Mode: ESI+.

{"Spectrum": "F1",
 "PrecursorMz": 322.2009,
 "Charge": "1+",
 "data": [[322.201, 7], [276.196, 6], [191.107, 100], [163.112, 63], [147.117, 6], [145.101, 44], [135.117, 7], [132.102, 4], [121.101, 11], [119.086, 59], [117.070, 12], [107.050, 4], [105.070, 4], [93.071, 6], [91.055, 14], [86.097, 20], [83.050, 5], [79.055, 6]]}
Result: Putatively CFA-L-isoleucine (C18H27NO4, [M+H]+): C12CCC(=O)C1CC(CC)C=C2C(=O)NC(C(=O)O)C(C)CC Could also be CCC1CC2C(=O)CCC2C(C(=O)N=C(C(=O)O)C(C)CC)C1. Retention time: 2.4 min.
Peaks: m/z 322.201 C18H28NO4+ (precursor) | m/z 276.196 C17H26NO2+ (loss of CH2O2) | m/z 191.107 C12H15O2+ | m/z 163.112 C11H15O+ | m/z 147.117 C11H15+ | m/z 145.101 C11H13+ | m/z 135.117 C10H15+ | m/z 132.102 C6H14NO2+ | m/z 121.101 C9H13+ | m/z 119.086 C9H11+ | m/z 117.070 C9H9+ | m/z 107.050 C7H7O+ | m/z 105.070 C8H9+ | m/z 93.071 C7H9+ | m/z 91.055 C7H7+ | m/z 86.097 C5H12N+ | m/z 83.050 C5H7O+ | m/z 79.055 C6H7+

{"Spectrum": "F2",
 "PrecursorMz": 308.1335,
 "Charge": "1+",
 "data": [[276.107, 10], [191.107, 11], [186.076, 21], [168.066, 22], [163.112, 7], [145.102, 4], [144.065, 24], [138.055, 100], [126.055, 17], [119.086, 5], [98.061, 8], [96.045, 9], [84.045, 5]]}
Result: Likely formula C12H21NO8 ([M+H]+, ion C12H22NO8+). (p = 0.98). Retention time: 3.0 min.
Peaks: m/z 186.076 C8H12NO4+ | m/z 168.066 C8H10NO3+ | m/z 163.112 C11H15O+ | m/z 145.102 C11H13+ | m/z 144.065 C6H10NO3+ | m/z 138.055 C7H8NO2+ | m/z 126.055 C6H8NO2+ | m/z 119.086 C9H11+ | m/z 98.061 C5H8NO+ | m/z 96.045 C5H6NO+ | m/z 84.045 C4H6NO+
Candidates for C12H21NO8 [M+H]+, with the chance of each: COC1OC(CO)C(O)C(OC(C)C(=O)O)C1NC(C)=O: 0.47 | something else: 0.53

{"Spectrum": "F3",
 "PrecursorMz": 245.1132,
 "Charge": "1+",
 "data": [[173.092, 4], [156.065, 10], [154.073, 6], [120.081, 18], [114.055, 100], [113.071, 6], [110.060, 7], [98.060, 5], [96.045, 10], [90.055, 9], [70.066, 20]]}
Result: The ion is C10H17N2O5+. (p = 0.99). Retention time: 3.0 min.
Peaks: m/z 173.092 C7H13N2O3+ (loss of C3H4O2) | m/z 156.065 C7H10NO3+ (loss of C3H7NO2) | m/z 120.081 C8H10N+ | m/z 114.055 C5H8NO2+ | m/z 113.071 C5H9N2O+ | m/z 110.060 C6H8NO+ | m/z 98.060 C5H8NO+ | m/z 96.045 C5H6NO+ | m/z 90.055 C3H8NO2+ | m/z 70.066 C4H8N+

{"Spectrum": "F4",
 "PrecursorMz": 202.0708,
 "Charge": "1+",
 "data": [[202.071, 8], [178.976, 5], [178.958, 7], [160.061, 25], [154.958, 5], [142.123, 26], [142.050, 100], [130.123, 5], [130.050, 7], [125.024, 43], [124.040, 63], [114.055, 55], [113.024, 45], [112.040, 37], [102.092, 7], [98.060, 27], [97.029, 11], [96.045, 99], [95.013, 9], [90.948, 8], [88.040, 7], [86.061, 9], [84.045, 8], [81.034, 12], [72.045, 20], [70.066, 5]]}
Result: The ion is C8H12NO5+. (p = 1.00). Retention time: 3.4 min.
Peaks: m/z 202.071 C8H12NO5+ (precursor) | m/z 160.061 C6H10NO4+ (loss of C2H2O) | m/z 142.050 C6H8NO3+ (loss of C2H4O2) | m/z 130.050 C5H8NO3+ (loss of C3H4O2) | m/z 125.024 C6H5O3+ (loss of C2H7NO2) | m/z 124.040 C6H6NO2+ (loss of C2H6O3) | m/z 114.055 C5H8NO2+ (loss of C3H4O3) | m/z 113.024 C5H5O3+ (loss of C3H7NO2) | m/z 112.040 C5H6NO2+ (loss of C3H6O3) | m/z 102.092 C5H12NO+ (loss of C3O4) | m/z 98.060 C5H8NO+ | m/z 97.029 C5H5O2+ | m/z 96.045 C5H6NO+ | m/z 95.013 C5H3O2+ | m/z 88.040 C3H6NO2+ | m/z 86.061 C4H8NO+ | m/z 84.045 C4H6NO+ | m/z 81.034 C5H5O+ | m/z 72.045 C3H6NO+ | m/z 70.066 C4H8N+

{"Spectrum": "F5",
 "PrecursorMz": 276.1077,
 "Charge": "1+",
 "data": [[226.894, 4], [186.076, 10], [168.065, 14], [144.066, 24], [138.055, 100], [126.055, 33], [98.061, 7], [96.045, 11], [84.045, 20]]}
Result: The ion is C11H18NO7+. (p = 1.00). Retention time: 3.5 min.
Peaks: m/z 186.076 C8H12NO4+ (loss of C3H6O3) | m/z 168.065 C8H10NO3+ | m/z 144.066 C6H10NO3+ | m/z 138.055 C7H8NO2+ | m/z 126.055 C6H8NO2+ | m/z 98.061 C5H8NO+ | m/z 96.045 C5H6NO+ | m/z 84.045 C4H6NO+

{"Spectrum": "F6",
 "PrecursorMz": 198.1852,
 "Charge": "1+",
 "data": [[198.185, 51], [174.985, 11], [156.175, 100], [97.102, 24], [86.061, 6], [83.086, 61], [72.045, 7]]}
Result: Likely formula C12H23NO ([M+H]+, ion C12H24NO+). (p = 0.86). Retention time: 5.0 min.
Peaks: m/z 198.185 C12H24NO+ (precursor) | m/z 156.175 C10H22N+ (loss of C2H2O) | m/z 97.102 C7H13+ | m/z 86.061 C4H8NO+ | m/z 83.086 C6H11+ | m/z 72.045 C3H6NO+

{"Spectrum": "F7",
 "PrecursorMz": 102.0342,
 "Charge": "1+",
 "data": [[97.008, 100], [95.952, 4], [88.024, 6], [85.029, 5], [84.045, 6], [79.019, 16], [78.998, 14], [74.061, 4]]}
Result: Unassigned. Retention time: 5.9 min.

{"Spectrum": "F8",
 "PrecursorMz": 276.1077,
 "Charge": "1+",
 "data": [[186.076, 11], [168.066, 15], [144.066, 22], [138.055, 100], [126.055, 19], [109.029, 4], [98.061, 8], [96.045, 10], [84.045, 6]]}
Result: The ion is C11H18NO7+. (p = 1.00). Retention time: 6.0 min.
Peaks: m/z 186.076 C8H12NO4+ (loss of C3H6O3) | m/z 168.066 C8H10NO3+ | m/z 144.066 C6H10NO3+ | m/z 138.055 C7H8NO2+ | m/z 126.055 C6H8NO2+ | m/z 109.029 C6H5O2+ | m/z 98.061 C5H8NO+ | m/z 96.045 C5H6NO+ | m/z 84.045 C4H6NO+

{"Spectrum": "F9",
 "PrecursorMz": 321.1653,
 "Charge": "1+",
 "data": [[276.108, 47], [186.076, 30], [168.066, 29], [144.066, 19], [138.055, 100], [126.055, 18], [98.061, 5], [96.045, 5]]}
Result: The ion is C13H25N2O7+. (p = 1.00). Retention time: 6.0 min.
Peaks: m/z 276.108 C11H18NO7+ (loss of C2H7N) | m/z 186.076 C8H12NO4+ | m/z 168.066 C8H10NO3+ | m/z 144.066 C6H10NO3+ | m/z 138.055 C7H8NO2+ | m/z 126.055 C6H8NO2+ | m/z 98.061 C5H8NO+ | m/z 96.045 C5H6NO+

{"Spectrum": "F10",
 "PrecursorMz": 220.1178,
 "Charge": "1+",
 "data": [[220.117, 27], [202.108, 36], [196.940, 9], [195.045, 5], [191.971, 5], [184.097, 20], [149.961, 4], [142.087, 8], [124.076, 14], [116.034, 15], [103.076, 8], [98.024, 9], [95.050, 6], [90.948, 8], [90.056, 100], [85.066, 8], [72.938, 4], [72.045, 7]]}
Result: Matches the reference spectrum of pantothenic acid. Formula C9H17NO5, ion [M+H]+, structure CC(C)(CO)C(O)C(=O)NCCC(=O)O. Retention time: 6.6 min.
Peaks: m/z 220.117 C9H18NO5+ (precursor) | m/z 202.108 C9H16NO4+ (loss of H2O) | m/z 184.097 C9H14NO3+ (loss of 2 H2O) | m/z 142.087 C7H12NO2+ (loss of C2H6O3) | m/z 124.076 C7H10NO+ (loss of C2H8O4) | m/z 116.034 C4H6NO3+ (*C(=O)NCCC(=O)O) | m/z 103.076 C5H11O2+ (*C(O)C(C)(C)CO) | m/z 98.024 C4H4NO2+ | m/z 95.050 C6H7O+ | m/z 90.056 C3H8NO2+ | m/z 85.066 C5H9O+ | m/z 72.045 C3H6NO+

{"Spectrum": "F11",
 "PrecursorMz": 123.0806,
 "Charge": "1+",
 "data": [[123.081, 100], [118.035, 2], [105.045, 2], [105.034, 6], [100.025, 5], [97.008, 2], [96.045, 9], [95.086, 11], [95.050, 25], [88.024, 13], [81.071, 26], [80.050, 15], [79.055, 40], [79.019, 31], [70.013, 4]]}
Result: Likely formula C8H10O ([M+H]+, ion C8H11O+). (p = 0.96). Retention time: 7.0 min.
Peaks: m/z 123.081 C8H11O+ (precursor) | m/z 95.086 C7H11+ (loss of CO) | m/z 95.050 C6H7O+ (loss of C2H4) | m/z 81.071 C6H9+ (loss of C2H2O) | m/z 79.055 C6H7+ (loss of C2H4O) | m/z 79.019 C5H3O+ (loss of C3H8)
Candidates for C8H10O [M+H]+, with the chance of each: 4-Ethylphenol, CCc1ccc(O)cc1: 0.06 | 1-Phenylethanol, CC(O)c1ccccc1: 0.05 | 2-Methylbenzyl alcohol, Cc1ccccc1CO: 0.04 | 2,6-Xylenol, Cc1cccc(C)c1O: 0.03 | something else: 0.82

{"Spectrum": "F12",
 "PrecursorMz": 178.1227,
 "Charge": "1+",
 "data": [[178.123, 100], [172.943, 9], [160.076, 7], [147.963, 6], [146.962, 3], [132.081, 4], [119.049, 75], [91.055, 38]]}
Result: The ion is C11H16NO+. (p = 1.00). Retention time: 7.1 min.
Peaks: m/z 178.123 C11H16NO+ (precursor) | m/z 132.081 C9H10N+ (loss of C2H6O) | m/z 119.049 C8H7O+ (loss of C3H9N) | m/z 91.055 C7H7+ (loss of C4H9NO)
Candidates for C11H16NO [M]+, with the chance of each: trimethyl(phenacyl)azanium, C[N+](C)(C)CC(=O)c1ccccc1: 0.40 | something else: 0.60

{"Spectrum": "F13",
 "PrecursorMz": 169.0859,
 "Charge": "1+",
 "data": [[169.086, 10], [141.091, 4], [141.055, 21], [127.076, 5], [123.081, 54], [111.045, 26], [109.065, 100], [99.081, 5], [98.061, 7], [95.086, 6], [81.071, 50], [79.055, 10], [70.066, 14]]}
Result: Formula only (level 4): C9H12O3, [M+H]+. Retention time: 8.2 min.
Peaks: m/z 169.086 C9H13O3+ (precursor) | m/z 141.091 C8H13O2+ (loss of CO) | m/z 141.055 C7H9O3+ (loss of C2H4) | m/z 127.076 C7H11O2+ (loss of C2H2O) | m/z 123.081 C8H11O+ (loss of CH2O2) | m/z 111.045 C6H7O2+ (loss of C3H6O) | m/z 109.065 C7H9O+ (loss of C2H4O2) | m/z 99.081 C6H11O+ (loss of C3H2O2) | m/z 95.086 C7H11+ (loss of C2H2O3) | m/z 81.071 C6H9+ (loss of C3H4O3) | m/z 79.055 C6H7+ (loss of C3H6O3)

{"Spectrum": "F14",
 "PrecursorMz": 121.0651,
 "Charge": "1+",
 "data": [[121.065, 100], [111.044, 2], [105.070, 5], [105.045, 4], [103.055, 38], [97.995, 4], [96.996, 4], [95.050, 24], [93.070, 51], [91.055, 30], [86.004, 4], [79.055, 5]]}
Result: The ion is C8H9O+. (p = 1.00). Retention time: 8.3 min.
Peaks: m/z 121.065 C8H9O+ (precursor) | m/z 103.055 C8H7+ (loss of H2O) | m/z 95.050 C6H7O+ (loss of C2H2) | m/z 93.070 C7H9+ (loss of CO) | m/z 91.055 C7H7+ (loss of CH2O) | m/z 79.055 C6H7+ (loss of C2H2O)

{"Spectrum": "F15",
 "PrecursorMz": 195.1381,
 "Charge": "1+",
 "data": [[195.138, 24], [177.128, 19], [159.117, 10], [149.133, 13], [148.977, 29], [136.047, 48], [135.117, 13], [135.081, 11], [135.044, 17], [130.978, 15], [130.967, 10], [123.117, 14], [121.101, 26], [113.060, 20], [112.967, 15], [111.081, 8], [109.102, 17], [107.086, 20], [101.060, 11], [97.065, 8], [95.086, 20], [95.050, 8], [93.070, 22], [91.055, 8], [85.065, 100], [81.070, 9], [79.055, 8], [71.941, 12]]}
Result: The ion is C12H19O2+. (p = 0.98). Retention time: 8.6 min.
Peaks: m/z 195.138 C12H19O2+ (precursor) | m/z 177.128 C12H17O+ (loss of H2O) | m/z 159.117 C12H15+ (loss of 2 H2O) | m/z 149.133 C11H17+ (loss of CH2O2) | m/z 135.117 C10H15+ (loss of C2H4O2) | m/z 135.081 C9H11O+ (loss of C3H8O) | m/z 123.117 C9H15+ (loss of C3H4O2) | m/z 121.101 C9H13+ (loss of C3H6O2) | m/z 113.060 C6H9O2+ (loss of C6H10) | m/z 111.081 C7H11O+ (loss of C5H8O) | m/z 109.102 C8H13+ (loss of C4H6O2) | m/z 107.086 C8H11+ (loss of C4H8O2) | m/z 101.060 C5H9O2+ (loss of C7H10) | m/z 97.065 C6H9O+ (loss of C6H10O) | m/z 95.086 C7H11+ | m/z 95.050 C6H7O+ | m/z 93.070 C7H9+ | m/z 91.055 C7H7+ | m/z 85.065 C5H9O+ | m/z 81.070 C6H9+ | m/z 79.055 C6H7+

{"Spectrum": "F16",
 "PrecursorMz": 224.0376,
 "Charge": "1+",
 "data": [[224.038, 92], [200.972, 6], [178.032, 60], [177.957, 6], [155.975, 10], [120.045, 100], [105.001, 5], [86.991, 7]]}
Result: Putatively Dihydroaeruginoic acid (C10H9NO3S, [M+H]+): O=C(O)C1CSC(c2ccccc2O)=N1. Retention time: 9.2 min.
Peaks: m/z 224.038 C10H10NO3S+ (precursor) | m/z 178.032 C9H8NOS+ (loss of CH2O2) | m/z 120.045 C7H6NO+ | m/z 105.001 C3H5O2S+ | m/z 86.991 C3H3OS+

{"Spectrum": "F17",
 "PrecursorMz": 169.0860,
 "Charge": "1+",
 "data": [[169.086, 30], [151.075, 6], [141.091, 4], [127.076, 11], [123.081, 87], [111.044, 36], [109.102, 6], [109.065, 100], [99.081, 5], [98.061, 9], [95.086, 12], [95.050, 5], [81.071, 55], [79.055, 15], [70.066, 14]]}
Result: Level 4: C9H12O3 | [M+H]+. Retention time: 9.3 min.
Peaks: m/z 169.086 C9H13O3+ (precursor) | m/z 151.075 C9H11O2+ (loss of H2O) | m/z 141.091 C8H13O2+ (loss of CO) | m/z 127.076 C7H11O2+ (loss of C2H2O) | m/z 123.081 C8H11O+ (loss of CH2O2) | m/z 111.044 C6H7O2+ (loss of C3H6O) | m/z 109.065 C7H9O+ (loss of C2H4O2) | m/z 99.081 C6H11O+ (loss of C3H2O2) | m/z 95.086 C7H11+ (loss of C2H2O3) | m/z 95.050 C6H7O+ (loss of C3H6O2) | m/z 81.071 C6H9+ (loss of C3H4O3) | m/z 79.055 C6H7+ (loss of C3H6O3)

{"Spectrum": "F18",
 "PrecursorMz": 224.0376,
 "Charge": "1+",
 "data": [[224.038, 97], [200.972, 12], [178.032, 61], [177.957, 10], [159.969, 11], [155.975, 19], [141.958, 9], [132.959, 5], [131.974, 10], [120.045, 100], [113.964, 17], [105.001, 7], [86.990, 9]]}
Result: C10H9NO3S, seen as [M+H]+; assigned to Dihydroaeruginoic acid, O=C(O)C1CSC(c2ccccc2O)=N1. Likely class: Carboxylic acids and derivatives. (p = 0.92). Retention time: 9.7 min.
Peaks: m/z 224.038 C10H10NO3S+ (precursor) | m/z 178.032 C9H8NOS+ (loss of CH2O2) | m/z 131.974 C3H2NO3S+ (loss of C7H8) | m/z 120.045 C7H6NO+ | m/z 113.964 C3NO2S+ | m/z 105.001 C3H5O2S+ | m/z 86.990 C3H3OS+
Candidates for C10H9NO3S [M+H]+, with the chance of each: Dihydroaeruginoic acid, O=C(O)C1CSC(c2ccccc2O)=N1: 0.92 | something else: 0.08

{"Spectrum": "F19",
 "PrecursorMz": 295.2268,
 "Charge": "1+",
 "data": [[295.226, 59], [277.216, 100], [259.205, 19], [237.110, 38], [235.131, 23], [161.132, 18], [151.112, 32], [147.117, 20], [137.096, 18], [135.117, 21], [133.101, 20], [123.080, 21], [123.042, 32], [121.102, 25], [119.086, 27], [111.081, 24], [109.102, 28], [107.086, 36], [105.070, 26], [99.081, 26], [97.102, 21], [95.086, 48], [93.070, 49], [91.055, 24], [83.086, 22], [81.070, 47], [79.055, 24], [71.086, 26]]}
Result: The ion is C18H31O3+. (p = 1.00). Retention time: 9.9 min.
Peaks: m/z 295.226 C18H31O3+ (precursor) | m/z 277.216 C18H29O2+ (loss of H2O) | m/z 161.132 C12H17+ | m/z 151.112 C10H15O+ | m/z 147.117 C11H15+ | m/z 137.096 C9H13O+ | m/z 135.117 C10H15+ | m/z 133.101 C10H13+ | m/z 123.080 C8H11O+ | m/z 121.102 C9H13+ | m/z 119.086 C9H11+ | m/z 111.081 C7H11O+ | m/z 109.102 C8H13+ | m/z 107.086 C8H11+ | m/z 105.070 C8H9+ | m/z 99.081 C6H11O+ | m/z 97.102 C7H13+ | m/z 95.086 C7H11+ | m/z 93.070 C7H9+ | m/z 91.055 C7H7+ | m/z 83.086 C6H11+ | m/z 81.070 C6H9+ | m/z 79.055 C6H7+ | m/z 71.086 C5H11+

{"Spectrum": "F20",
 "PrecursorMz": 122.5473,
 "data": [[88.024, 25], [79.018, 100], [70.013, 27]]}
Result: Not annotated. Retention time: 9.9 min.

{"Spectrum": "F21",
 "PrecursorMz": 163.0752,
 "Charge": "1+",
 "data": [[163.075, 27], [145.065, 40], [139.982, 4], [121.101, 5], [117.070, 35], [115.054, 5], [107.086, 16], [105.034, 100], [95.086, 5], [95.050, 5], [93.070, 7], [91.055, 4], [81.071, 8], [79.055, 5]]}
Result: The ion is C10H11O2+. (p = 1.00). Retention time: 10.2 min.
Peaks: m/z 163.075 C10H11O2+ (precursor) | m/z 145.065 C10H9O+ (loss of H2O) | m/z 117.070 C9H9+ (loss of CH2O2) | m/z 115.054 C9H7+ (loss of CH4O2) | m/z 107.086 C8H11+ (loss of C2O2) | m/z 105.034 C7H5O+ (loss of C3H6O) | m/z 95.050 C6H7O+ (loss of C4H4O) | m/z 93.070 C7H9+ (loss of C3H2O2) | m/z 91.055 C7H7+ (loss of C3H4O2) | m/z 81.071 C6H9+ (loss of C4H2O2) | m/z 79.055 C6H7+ (loss of C4H4O2)

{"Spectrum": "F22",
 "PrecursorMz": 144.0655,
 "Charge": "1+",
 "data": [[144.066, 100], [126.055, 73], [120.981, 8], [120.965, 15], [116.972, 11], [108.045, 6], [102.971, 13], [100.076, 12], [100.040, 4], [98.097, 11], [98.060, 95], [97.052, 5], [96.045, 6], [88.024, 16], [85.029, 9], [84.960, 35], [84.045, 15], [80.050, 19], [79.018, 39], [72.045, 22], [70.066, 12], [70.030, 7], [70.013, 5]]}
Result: The ion is C6H10NO3+. (p = 0.98). Retention time: 10.2 min.
Peaks: m/z 144.066 C6H10NO3+ (precursor) | m/z 126.055 C6H8NO2+ (loss of H2O) | m/z 108.045 C6H6NO+ (loss of 2 H2O) | m/z 100.076 C5H10NO+ (loss of CO2) | m/z 100.040 C4H6NO2+ (loss of C2H4O) | m/z 98.060 C5H8NO+ (loss of CH2O2) | m/z 96.045 C5H6NO+ (loss of CH4O2) | m/z 85.029 C4H5O2+ (loss of C2H5NO) | m/z 84.045 C4H6NO+ (loss of C2H4O2) | m/z 80.050 C5H6N+ (loss of CH2O2 + H2O) | m/z 79.018 C5H3O+ (loss of CH7NO2) | m/z 72.045 C3H6NO+ (loss of C3H4O2) | m/z 70.066 C4H8N+ (loss of C2H2O3) | m/z 70.030 C3H4NO+ (loss of C3H6O2)

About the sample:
MS platform: Q Exactive
Run type: medium control
Extract: methanol
Data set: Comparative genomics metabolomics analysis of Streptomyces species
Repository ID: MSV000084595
